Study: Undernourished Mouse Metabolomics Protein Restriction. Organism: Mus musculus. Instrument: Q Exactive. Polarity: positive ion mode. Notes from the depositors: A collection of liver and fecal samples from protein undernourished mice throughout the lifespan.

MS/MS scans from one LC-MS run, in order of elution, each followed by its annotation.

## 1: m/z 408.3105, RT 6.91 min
strong (>30%): 337.252 [C24H33O+ (H9NO3 lost)] 355.262 [C24H35O2+ (2 H2O + NH3 lost)] 373.273 [C24H37O3+ (H2O + NH3 lost)]
medium (5-30%): 81.070 [C6H9+] 93.070 [C7H9+] 95.086 [C7H11+] 105.070 [C8H9+] 107.086 [C8H11+] 119.085 [C9H11+] 133.101 [C10H13+] 147.117 [C11H15+] 159.117 [C12H15+] 213.163 [C16H21+ (C8H21NO4 lost)] 408.310 [precursor]
Assignment: The ion is C24H42NO4+. Class: Steroids and steroid derivatives. (p = 1.00).
Possible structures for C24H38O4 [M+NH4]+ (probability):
Apocholic acid, CC(CCC(=O)O)C1CCC2=C3CCC4CC(O)CCC4(C)C3CC(O)C21C: 0.37
7alpha-hydroxy-3-oxo-5beta-cholan-24-oate, CC(CCC(=O)O)C1CCC2C3C(O)CC4CC(=O)CCC4(C)C3CCC12C: 0.07
something else: 0.56

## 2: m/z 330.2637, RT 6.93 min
strong (>30%): 55.054 [C4H7+] 67.054 [C5H7+] 69.070 [C5H9+] 79.054 [C6H7+] 81.070 [C6H9+] 83.086 [C6H11+] 91.054 [C7H7+] 93.070 [C7H9+] 95.085 [C7H11+] 107.085 [C8H11+] 109.101 [C8H13+] 173.117 [C9H17O3+ (C9H19NO lost)] 277.216 [C18H29O2+ (2 H2O + NH3 lost)] 295.226 [C18H31O3+ (H2O + NH3 lost)]
Assignment: Ion C18H36NO4+, likely [M+NH4]+ of C18H32O4; structure open. (p = 0.99)

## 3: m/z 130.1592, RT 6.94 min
strong (>30%): 88.112 [C5H14N+ (C3H6 lost)] 130.159 [precursor]
medium (5-30%): 57.070 [C4H9+ (C4H11N lost)] 74.024 74.096 [C4H12N+ (C4H8 lost)] 77.999 87.004
weak (<5%): 84.044 84.081 85.065 86.006 86.096 113.964
Assignment: The ion is C8H20N+. (p = 1.00)

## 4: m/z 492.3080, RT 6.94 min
strong (>30%): 86.096 [C5H12N+] 104.107 [C5H14NO+] 184.073 [C5H15NO4P+]
medium (5-30%): 60.081 [C3H10N+] 67.054 [C5H7+] 81.070 [C6H9+] 93.070 [C7H9+] 95.085 [C7H11+] 125.000 [C2H6O4P+] 474.298 [C24H45NO6P+ (H2O lost)] 492.307 [precursor]
weak (<5%): 69.070 [C5H9+] 71.073 107.085 [C8H11+]
Assignment: [M+H]+ of LPC 16:2, C24H46NO7P (rule-based lipid annotation). The chain is known only by its carbons and double bonds.

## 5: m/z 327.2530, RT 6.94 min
strong (>30%): 67.054 [C5H7+] 71.086 [C5H11+] 81.070 [C6H9+] 141.127 [C9H17O+ (C10H18O3 lost)] 277.216 [C18H29O2+ (CH6O2 lost)] 295.227 [C18H31O3+ (CH4O lost)]
medium (5-30%): 55.054 [C4H7+] 79.054 [C6H7+] 83.085 [C6H11+] 93.070 [C7H9+] 95.085 [C7H11+] 99.080 [C6H11O+] 107.085 [C8H11+] 109.101 [C8H13+]
Assignment: Ion C19H35O4+, likely [M+H]+ of C19H34O4; structure open. (p = 0.99).
Possible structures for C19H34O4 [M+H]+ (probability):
CCCCCC(=O)CCCC(=O)CCCCCCCC(=O)OC (in silico): 0.12
something else: 0.88

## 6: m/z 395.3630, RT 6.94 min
strong (>30%): 197.201 [C12H25N2+ (C12H22O2 lost)] 395.363 [precursor]
medium (5-30%): 55.054 [C4H7+] 81.070 [C6H9+] 83.086 [C6H11+] 93.070 [C7H9+] 95.085 [C7H11+] 180.175 [C12H22N+] 198.185 [C12H24NO+ (C12H23NO lost)] 377.352 [C24H45N2O+ (H2O lost)]
weak (<5%): 69.070 [C5H9+] 79.054 [C6H7+] 107.085 [C8H11+] 124.112 [C8H14N+]
Assignment: Ion formula probably C24H47N2O2+. (p = 0.78)

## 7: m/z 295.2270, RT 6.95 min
strong (>30%): 55.054 [C4H7+] 67.054 [C5H7+] 71.086 [C5H11+] 79.054 [C6H7+] 81.070 [C6H9+] 83.085 [C6H11+] 91.054 [C7H7+] 93.070 [C7H9+] 95.086 [C7H11+] 106.065 107.068 107.085 [C8H11+ (C10H20O3 lost)] 277.216 [C18H29O2+ (H2O lost)] 295.226 [precursor]
Assignment: The ion is C18H31O3+. (p = 1.00)

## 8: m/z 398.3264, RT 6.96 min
strong (>30%): 85.028 [C4H5O2+] 398.325 [precursor]
medium (5-30%): 60.081 [C3H10N+]
weak (<5%): 55.055 57.034 67.054 69.070 81.070 83.085 95.085 144.102 339.253
Assignment: Fragments are those of a acylcarnitine. Mass fits CAR 16:1, C23H43NO4, as [M+H]+.

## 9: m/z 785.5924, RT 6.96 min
strong (>30%): 357.278 [C24H37O2+]
medium (5-30%): 81.070 [C6H9+] 93.070 [C7H9+] 95.085 [C7H11+] 107.085 [C8H11+] 109.101 [C8H13+] 119.085 [C9H11+] 121.101 [C9H13+] 133.101 [C10H13+] 135.117 [C10H15+] 147.117 [C11H15+] 161.132 [C12H17+] 215.179 [C16H23+] 339.268 [C24H35O+]
Assignment: The ion is C48H81O8+. Class: Steroids and steroid derivatives. (p = 1.00).
Possible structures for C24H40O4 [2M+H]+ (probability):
Deoxycholic acid, CC(CCC(=O)O)C1CCC2C3CCC4CC(O)CCC4(C)C3CC(O)C12C: 0.30
ChenoDeoxyCholic acid, CC(CCC(=O)O)C1CCC2C3C(O)CC4CC(O)CCC4(C)C3CCC12C: 0.04
something else: 0.66

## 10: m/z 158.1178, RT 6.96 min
strong (>30%): 56.050 [C3H6N+ (C5H10O2 lost)] 86.096 [C5H12N+ (C3H4O2 lost)] 112.112 [C7H14N+ (CH2O2 lost)]
medium (5-30%): 69.070 [C5H9+ (C3H7NO2 lost)] 70.065 [C4H8N+ (C4H8O2 lost)] 102.055 [C4H8NO2+ (C4H8 lost)] 130.122 [C7H16NO+ (CO lost)] 158.117 [precursor]
weak (<5%): 55.054 83.085 102.091
Assignment: Ion C8H16NO2+, likely [M+H]+ of C8H15NO2; structure open. (p = 0.87).
Possible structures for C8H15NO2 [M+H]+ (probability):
2-(ethenylamino)-4-methylpentanoic acid, C=CNC(CC(C)C)C(=O)O: 0.13
2-methyl-4-(2-methylpropyl)-1,3-oxazolidin-5-one, CC(C)CC1NC(C)OC1=O: 0.04
something else: 0.83

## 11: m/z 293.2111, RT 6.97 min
strong (>30%): 95.049 [C6H7O+ (C12H22O2 lost)] 293.211 [precursor]
medium (5-30%): 55.055 [C4H7+] 67.054 [C5H7+] 69.070 [C5H9+] 79.054 [C6H7+] 81.070 [C6H9+] 91.054 [C7H7+] 93.070 [C7H9+] 95.086 [C7H11+ (C11H18O3 lost)] 107.085 [C8H11+ (C10H18O3 lost)] 123.080 [C8H11O+ (C10H18O2 lost)] 151.112 [C10H15O+ (C8H14O2 lost)] 275.200 [C18H27O2+ (H2O lost)]
Assignment: The ion is C18H29O3+. Class: Fatty Acyls. (p = 1.00)

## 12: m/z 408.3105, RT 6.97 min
strong (>30%): 337.252 [C24H33O+ (H9NO3 lost)] 355.262 [C24H35O2+ (2 H2O + NH3 lost)] 373.273 [C24H37O3+ (H2O + NH3 lost)]
medium (5-30%): 81.070 [C6H9+] 93.070 [C7H9+] 95.085 [C7H11+] 105.070 [C8H9+] 107.085 [C8H11+] 119.085 [C9H11+] 133.101 [C10H13+] 145.101 [C11H13+] 159.117 [C12H15+] 213.164 [C16H21+ (C8H21NO4 lost)] 408.309 [precursor]
Assignment: The ion is C24H42NO4+. (p = 1.00).
Possible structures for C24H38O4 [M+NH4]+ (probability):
Apocholic acid, CC(CCC(=O)O)C1CCC2=C3CCC4CC(O)CCC4(C)C3CC(O)C21C: 0.37
7alpha-hydroxy-3-oxo-5beta-cholan-24-oate, CC(CCC(=O)O)C1CCC2C3C(O)CC4CC(=O)CCC4(C)C3CCC12C: 0.07
something else: 0.56

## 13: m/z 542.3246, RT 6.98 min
strong (>30%): 86.096 [C5H12N+] 184.073 [C5H15NO4P+]
medium (5-30%): 60.081 [C3H10N+] 125.000 [C2H6O4P+]
weak (<5%): 67.054 71.073 79.054 81.070 [C6H9+] 93.070 95.086 98.984 104.107 107.086 542.323 [precursor]
Assignment: [M+H]+ of LPC 20:5, C28H48NO7P (rule-based lipid annotation).

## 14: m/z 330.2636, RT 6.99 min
strong (>30%): 55.054 [C4H7+] 67.054 [C5H7+] 69.070 [C5H9+] 79.054 [C6H7+] 81.070 [C6H9+] 83.085 [C6H11+] 93.070 [C7H9+] 95.085 [C7H11+] 109.101 [C8H13+] 155.107 [C9H15O2+ (C9H21NO2 lost)] 173.117 [C9H17O3+ (C9H19NO lost)] 277.216 [C18H29O2+ (2 H2O + NH3 lost)] 295.227 [C18H31O3+ (H2O + NH3 lost)]
medium (5-30%): 107.085 [C8H11+]
Assignment: Ion C18H36NO4+, likely [M+NH4]+ of C18H32O4; structure open. (p = 0.98)

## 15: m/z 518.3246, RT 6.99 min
strong (>30%): 86.096 [C5H12N+] 184.073 [C5H15NO4P+]
medium (5-30%): 60.081 [C3H10N+] 125.000 [C2H6O4P+]
weak (<5%): 67.054 71.073 81.070 93.070 95.085 98.984 104.107 109.101 518.325 [precursor]
Assignment: Fragments are those of a lysophosphatidylcholine. Mass fits LPC 18:3, C26H48NO7P, as [M+H]+. The chain is known only by its carbons and double bonds.

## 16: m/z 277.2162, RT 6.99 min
strong (>30%): 67.054 [C5H7+] 79.054 [C6H7+ (C12H22O2 lost)] 81.070 [C6H9+ (C12H20O2 lost)] 93.070 [C7H9+ (C11H20O2 lost)] 107.085 [C8H11+ (C10H18O2 lost)] 121.101 [C9H13+ (C9H16O2 lost)] 135.117 [C10H15+ (C8H14O2 lost)] 137.060 [C8H9O2+ (C10H20 lost)] 277.216 [precursor]
medium (5-30%): 55.055 [C4H7+] 69.070 [C5H9+] 91.054 [C7H7+ (C11H22O2 lost)] 105.070 [C8H9+ (C10H20O2 lost)] 149.132 [C11H17+ (C7H12O2 lost)]
Assignment: The ion is C18H29O2+. Class: Fatty Acyls. (p = 1.00)

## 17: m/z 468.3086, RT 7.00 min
strong (>30%): 86.096 [C5H12N+] 104.107 [C5H14NO+] 184.073 [C5H15NO4P+] 468.308 [precursor]
medium (5-30%): 60.081 [C3H10N+] 125.000 [C2H6O4P+] 450.297 [C22H45NO6P+ (H2O lost)]
weak (<5%): 57.070 71.073 71.085 98.984 285.242
Assignment: Lipid: LPC 14:0 (C22H46NO7P, [M+H]+). Branching and the place of the chain on the backbone are not determined.

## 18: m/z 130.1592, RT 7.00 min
strong (>30%): 88.112 [C5H14N+ (C3H6 lost)] 130.159 [precursor]
medium (5-30%): 57.070 [C4H9+ (C4H11N lost)] 74.024 74.096 [C4H12N+ (C4H8 lost)] 77.999 84.081 87.004 113.964
weak (<5%): 84.044 86.006 86.096 [C5H12N+ (C3H8 lost)] 96.009
Assignment: The ion is C8H20N+. (p = 1.00)

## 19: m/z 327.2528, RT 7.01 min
strong (>30%): 67.054 [C5H7+] 71.086 [C5H11+] 81.070 [C6H9+] 141.127 277.216 [C18H29O2+ (CH6O2 lost)] 295.226 [C18H31O3+ (CH4O lost)]
medium (5-30%): 55.055 [C4H7+] 69.070 [C5H9+] 79.054 [C6H7+] 93.070 [C7H9+] 95.086 [C7H11+] 99.080 107.086 [C8H11+] 109.101 [C8H13+]
Assignment: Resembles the [M+H-H2O]+ spectrum of FA 18:1;O methyl ester (m/z 295.2632); the precursor differs by +O2. Ion formula C19H35O4+. The scaffold is a hypothesis.

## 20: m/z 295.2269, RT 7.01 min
strong (>30%): 55.055 [C4H7+] 67.054 [C5H7+] 71.085 [C5H11+] 79.054 [C6H7+] 81.070 [C6H9+] 91.054 [C7H7+] 93.070 [C7H9+] 95.086 [C7H11+] 99.081 [C6H11O+ (C12H20O2 lost)] 105.070 [C8H9+ (C10H22O3 lost)] 107.086 [C8H11+ (C10H20O3 lost)] 151.112 [C10H15O+ (C8H16O2 lost)] 277.216 [C18H29O2+ (H2O lost)] 295.227 [precursor]
Assignment: The ion is C18H31O3+. (p = 1.00)

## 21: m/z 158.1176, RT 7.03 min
strong (>30%): 56.050 [C3H6N+ (C5H10O2 lost)] 86.096 [C5H12N+ (C3H4O2 lost)] 112.112 [C7H14N+ (CH2O2 lost)]
medium (5-30%): 69.070 [C5H9+ (C3H7NO2 lost)] 70.065 [C4H8N+ (C4H8O2 lost)] 102.055 [C4H8NO2+ (C4H8 lost)] 130.123 [C7H16NO+ (CO lost)] 158.117 [precursor]
weak (<5%): 102.091
Assignment: Ion C8H16NO2+, likely [M+H]+ of C8H15NO2; structure open. (p = 0.87).
Possible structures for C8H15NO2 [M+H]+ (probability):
2-(ethenylamino)-4-methylpentanoic acid, C=CNC(CC(C)C)C(=O)O: 0.13
2-methyl-4-(2-methylpropyl)-1,3-oxazolidin-5-one, CC(C)CC1NC(C)OC1=O: 0.04
something else: 0.83

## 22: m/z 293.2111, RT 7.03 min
strong (>30%): 81.070 [C6H9+] 293.211 [precursor]
medium (5-30%): 67.054 [C5H7+] 69.070 [C5H9+] 93.070 [C7H9+] 95.049 [C6H7O+ (C12H22O2 lost)] 95.085 [C7H11+ (C11H18O3 lost)] 107.085 [C8H11+ (C10H18O3 lost)] 109.065 [C7H9O+ (C11H20O2 lost)] 109.101 [C8H13+ (C10H16O3 lost)] 123.080 [C8H11O+ (C10H18O2 lost)] 151.111 [C10H15O+ (C8H14O2 lost)] 179.143 [C12H19O+ (C6H10O2 lost)] 275.200 [C18H27O2+ (H2O lost)]
Assignment: The ion is C18H29O3+. (p = 1.00)

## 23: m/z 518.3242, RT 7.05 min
strong (>30%): 86.096 [C5H12N+] 104.107 [C5H14NO+] 184.073 [C5H15NO4P+] 518.323 [precursor]
medium (5-30%): 60.081 [C3H10N+] 125.000 [C2H6O4P+] 500.312 [C26H47NO6P+ (H2O lost)]
weak (<5%): 67.054 71.073 93.070 98.984
Assignment: [M+H]+ of LPC 18:3, C26H48NO7P (rule-based lipid annotation). Double-bond position and branching are not determined.

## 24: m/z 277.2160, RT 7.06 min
strong (>30%): 67.054 [C5H7+] 79.054 [C6H7+ (C12H22O2 lost)] 81.070 [C6H9+ (C12H20O2 lost)] 93.070 [C7H9+ (C11H20O2 lost)] 107.085 [C8H11+ (C10H18O2 lost)] 121.101 [C9H13+ (C9H16O2 lost)] 135.117 [C10H15+ (C8H14O2 lost)] 277.216 [precursor]
medium (5-30%): 55.054 [C4H7+] 69.070 [C5H9+] 91.054 [C7H7+ (C11H22O2 lost)] 95.085 [C7H11+ (C11H18O2 lost)] 133.101 [C10H13+ (C8H16O2 lost)] 149.132 [C11H17+ (C7H12O2 lost)]
Assignment: The ion is C18H29O2+. (p = 1.00)

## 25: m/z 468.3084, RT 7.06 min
strong (>30%): 86.096 [C5H12N+] 104.107 [C5H14NO+] 184.073 [C5H15NO4P+] 468.308 [precursor]
medium (5-30%): 60.081 [C3H10N+] 125.000 [C2H6O4P+] 450.298 [C22H45NO6P+ (H2O lost)]
weak (<5%): 57.070 [C4H9+] 71.073 71.085 98.984 285.242
Assignment: Level 3: LPC 14:0 | C22H46NO7P | [M+H]+. The spectrum gives chain length, not branching or attachment site.

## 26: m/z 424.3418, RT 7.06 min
strong (>30%): 85.028 [C4H5O2+] 424.341 [precursor]
medium (5-30%): 55.054 [C4H7+] 60.081 [C3H10N+] 69.070 [C5H9+] 81.070 [C6H9+]
weak (<5%): 57.034 67.054 83.085 [C6H11+] 95.085 [C7H11+] 97.101 144.102
Assignment: The ion is C25H46NO4+. (p = 1.00)

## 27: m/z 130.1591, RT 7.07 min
strong (>30%): 87.004 88.112 [C5H14N+ (C3H6 lost)] 130.159 [precursor]
medium (5-30%): 57.070 [C4H9+ (C4H11N lost)] 72.081 [C4H10N+ (C4H10 lost)] 74.024 74.096 [C4H12N+ (C4H8 lost)] 77.999 84.081 85.076 113.071 113.964
weak (<5%): 59.061 87.092
Assignment: The ion is C8H20N+. Class: Organonitrogen compounds. (p = 0.96)

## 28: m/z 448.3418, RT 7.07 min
strong (>30%): 85.028 [C4H5O2+] 448.341 [precursor]
medium (5-30%): 55.054 [C4H7+] 60.081 [C3H10N+] 67.054 [C5H7+] 69.070 [C5H9+] 79.054 [C6H7+] 81.070 [C6H9+] 91.054 [C7H7+] 93.070 [C7H9+] 95.085 [C7H11+] 107.086 [C8H11+] 119.086 [C9H11+] 121.101 [C9H13+]
Assignment: C27H45NO4, seen as [M+H]+: CAR 20:4. The chain is known only by its carbons and double bonds.

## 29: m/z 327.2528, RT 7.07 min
strong (>30%): 55.054 [C4H7+] 67.054 [C5H7+] 69.070 [C5H9+] 79.054 [C6H7+] 81.070 [C6H9+] 83.085 [C6H11+] 93.070 [C7H9+] 95.085 [C7H11+] 107.085 [C8H11+] 109.101 [C8H13+] 277.215 [C18H29O2+ (CH6O2 lost)] 295.226 [C18H31O3+ (CH4O lost)]
medium (5-30%): 71.085 [C5H11+] 121.101 [C9H13+]
Assignment: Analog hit: FA 18:1;O methyl ester | [M+H-H2O]+ | delta +31.9898 | +O2. That gives C19H35O4+. Treat the relationship as a lead only.

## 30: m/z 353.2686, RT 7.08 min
strong (>30%): 67.054 [C5H7+] 79.054 [C6H7+] 81.070 [C6H9+] 93.070 [C7H9+] 95.086 [C7H11+] 107.085 [C8H11+] 109.101 [C8H13+] 121.101 [C9H13+] 135.117 [C10H15+] 243.210 [C18H27+ (C3H10O4 lost)] 261.221 [C18H29O+ (C3H8O3 lost)]
medium (5-30%): 91.054 [C7H7+] 149.132 [C11H17+] 173.132 [C13H17+ (C8H20O4 lost)]
Assignment: Lipid MG 18:3 (C21H36O4, [M+H]+); chains and positions are not fixed. (p = 0.93)
